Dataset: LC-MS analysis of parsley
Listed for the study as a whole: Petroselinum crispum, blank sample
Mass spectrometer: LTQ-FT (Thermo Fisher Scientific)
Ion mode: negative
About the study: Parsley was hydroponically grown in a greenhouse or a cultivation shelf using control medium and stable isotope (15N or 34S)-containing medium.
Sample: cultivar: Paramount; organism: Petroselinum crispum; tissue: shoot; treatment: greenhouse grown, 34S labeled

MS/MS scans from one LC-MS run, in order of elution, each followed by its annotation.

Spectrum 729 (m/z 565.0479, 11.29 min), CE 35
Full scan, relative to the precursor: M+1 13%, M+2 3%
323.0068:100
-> Ion formula probably C15H23N2O17P2-.
Peak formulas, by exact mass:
  323.0068 C12H8N2O7P-
Ranked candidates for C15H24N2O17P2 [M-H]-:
  Uridine diphosphate glucose, O=c1nc(O)ccn1C1OC(COP(=O)(O)OP(=O)(O)OC2OC(CO)C(O)C(O)C2O)C(O)C1O: 32%
  O=c1ccn(C2OC(COP(=O)(O)OP(=O)(O)OC3OC(C(O)CO)C(O)C3O)C(O)C2O)c(=O)[nH]1: 4%
  O=CC(O)C(O)C(O)C(CO)OP(=O)(OCC1OC(n2ccc(=O)[nH]c2=O)C(O)C1O)OP(=O)(O)O: 3%
  other: 61%

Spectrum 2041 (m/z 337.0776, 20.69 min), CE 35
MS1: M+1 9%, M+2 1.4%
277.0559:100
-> The ion is C12H17O11-.
Peak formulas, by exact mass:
  277.0559 C10H13O9- (loss of C2H4O2)

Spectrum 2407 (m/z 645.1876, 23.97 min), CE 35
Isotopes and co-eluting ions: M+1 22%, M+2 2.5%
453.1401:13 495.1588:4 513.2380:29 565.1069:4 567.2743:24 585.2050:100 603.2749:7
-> C32H32F3N2O7S- fits the precursor and fragments; [M-H]- of C32H33F3N2O7S. Structure not assigned.
Peak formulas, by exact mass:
  513.2380 C29H32F3N2O3-
  453.1401 C22H26FO7S-
